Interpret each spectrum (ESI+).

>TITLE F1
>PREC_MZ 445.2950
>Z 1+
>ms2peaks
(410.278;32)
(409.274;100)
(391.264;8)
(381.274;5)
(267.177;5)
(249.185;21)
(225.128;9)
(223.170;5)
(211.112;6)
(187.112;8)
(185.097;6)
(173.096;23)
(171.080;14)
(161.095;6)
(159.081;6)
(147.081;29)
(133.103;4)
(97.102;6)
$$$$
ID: C27H41O5+; most likely C27H40O5 as [M+H]+. No structure assigned. Class: Steroids and steroid derivatives. Confidence 0.98. Eluted at 291 s.
Fragment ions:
  97.102 C7H13+
  147.081 C10H11O+
  159.081 C11H11O+
  171.080 C12H11O+
  173.096 C12H13O+
  185.097 C13H13O+
  187.112 C13H15O+
  211.112 C15H15O+
  223.170 C14H23O2+
  225.128 C16H17O+
  249.185 C16H25O2+
  391.264 C27H35O2+ (3 H2O lost)
  409.274 C27H37O3+ (2 H2O lost)

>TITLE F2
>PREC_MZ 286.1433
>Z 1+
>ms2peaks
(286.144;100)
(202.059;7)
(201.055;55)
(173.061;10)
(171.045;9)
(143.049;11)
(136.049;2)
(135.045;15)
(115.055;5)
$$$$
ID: Ion formula C17H20NO3+; adduct and structure open. Class: Benzodioxoles. Confidence 1.00. Eluted at 298 s.
Fragment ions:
  115.055 C9H7+
  135.045 C8H7O2+
  143.049 C10H7O+
  171.045 C11H7O2+
  173.061 C11H9O2+
  201.055 C12H9O3+ (C5H11N lost)
  286.144 C17H20NO3+ (precursor)

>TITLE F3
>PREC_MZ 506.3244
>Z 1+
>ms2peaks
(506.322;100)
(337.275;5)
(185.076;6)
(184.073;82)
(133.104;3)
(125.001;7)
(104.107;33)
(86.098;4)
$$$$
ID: Fragments are those of a lysophosphatidylcholine. Mass fits LPC 17:2, C25H48NO7P, as [M+H]+. Eluted at 324 s.
Fragment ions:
  104.107 C5H14NO+
  125.001 C2H6O4P+
  184.073 C5H15NO4P+
  337.275 C21H37O3+
  506.322 C25H49NO7P+ (precursor)

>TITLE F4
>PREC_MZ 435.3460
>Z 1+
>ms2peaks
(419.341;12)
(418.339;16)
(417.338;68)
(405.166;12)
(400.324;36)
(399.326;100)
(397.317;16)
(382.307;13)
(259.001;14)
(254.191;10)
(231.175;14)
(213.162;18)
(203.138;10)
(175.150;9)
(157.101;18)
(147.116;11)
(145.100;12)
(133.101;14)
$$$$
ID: Ion formula C27H47O4+; adduct and structure open. Class: Steroids and steroid derivatives. Confidence 0.97. Eluted at 329 s.
Fragment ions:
  133.101 C10H13+
  231.175 C16H23O+
  399.326 C27H43O2+ (2 H2O lost)
  417.338 C27H45O3+ (H2O lost)

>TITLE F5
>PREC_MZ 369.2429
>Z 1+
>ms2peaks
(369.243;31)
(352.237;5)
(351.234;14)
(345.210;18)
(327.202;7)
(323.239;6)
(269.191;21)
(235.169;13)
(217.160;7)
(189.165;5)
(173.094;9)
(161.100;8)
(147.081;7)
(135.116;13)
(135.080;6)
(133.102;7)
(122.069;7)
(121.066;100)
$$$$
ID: C24H33O3+; most likely C24H32O3 as [M+H]+. No structure assigned. Class: Steroids and steroid derivatives. Confidence 0.94. Eluted at 331 s.
Chance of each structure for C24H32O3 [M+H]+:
  CC(C=CC(=O)O)C1CCC2C3CCC4=CC(=O)C=CC4(C)C3CCC12C (0.47)
  other (0.53)
Fragment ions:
  121.066 C8H9O+
  133.102 C10H13+
  135.080 C9H11O+
  135.116 C10H15+
  147.081 C10H11O+
  189.165 C14H21+
  217.160 C15H21O+
  235.169 C15H23O2+
  269.191 C19H25O+
  369.243 C24H33O3+ (precursor)

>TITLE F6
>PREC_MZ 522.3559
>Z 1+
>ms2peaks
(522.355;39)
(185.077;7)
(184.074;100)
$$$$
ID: Ion formula C26H53NO7P+; adduct and structure open. Class: Glycerophospholipids. Confidence 1.00. Eluted at 355 s.
Fragment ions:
  184.074 C5H15NO4P+
  522.355 C26H53NO7P+ (precursor)

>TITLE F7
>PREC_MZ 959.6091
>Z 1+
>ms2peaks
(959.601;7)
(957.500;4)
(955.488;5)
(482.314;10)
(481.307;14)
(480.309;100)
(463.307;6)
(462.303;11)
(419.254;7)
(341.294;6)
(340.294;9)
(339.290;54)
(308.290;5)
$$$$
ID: Ion formula C46H93N2O14P2+; adduct and structure open. Class: Glycerophospholipids. Confidence 0.97. Eluted at 358 s.
Fragment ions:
  339.290 C21H39O3+
  419.254 C23H35N2O5+
  462.303 C30H40NO3+
  480.309 C23H47NO7P+
  481.307 C29H41N2O4+
  959.601 C46H93N2O14P2+ (precursor)

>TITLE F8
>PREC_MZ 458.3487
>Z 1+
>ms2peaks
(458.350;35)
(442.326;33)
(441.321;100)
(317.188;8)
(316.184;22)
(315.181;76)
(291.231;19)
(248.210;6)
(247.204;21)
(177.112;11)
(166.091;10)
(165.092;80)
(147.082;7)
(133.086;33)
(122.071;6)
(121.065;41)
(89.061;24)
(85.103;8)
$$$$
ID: C25H48NO6+; most likely C25H44O6 as [M+NH4]+. No structure assigned. Class: Benzene and substituted derivatives. Confidence 0.94. Eluted at 387 s.
Chance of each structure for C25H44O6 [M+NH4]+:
  CCCCCCC(C)(C)c1ccc(OCCOCCOCCOCCOCCO)cc1 (0.50)
  CCCCCCCCCc1ccc(OCCOCCOCCOCCOCCO)cc1 (0.06)
  CCC(C)CCC(CC)c1ccc(OCCOCCOCCOCCOCCO)cc1 (0.04)
  CCCCCC(C)(CC)c1ccc(OCCOCCOCCOCCOCCO)cc1 (0.04)
  other (0.36)
Fragment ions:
  121.065 C8H9O+
  165.092 C10H13O2+
  315.181 C16H27O6+
  441.321 C25H45O6+ (NH3 lost)
  458.350 C25H48NO6+ (precursor)

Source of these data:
Source: Homo sapiens
MS platform: maXis impact HD
Method: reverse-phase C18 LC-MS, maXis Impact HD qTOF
Extract: 90% ethanol-water
Material: stool (fecal swab)
Dataset: American Gut Phase 1 - Metabolomics
Tags: human, stool, fecal, metabolome
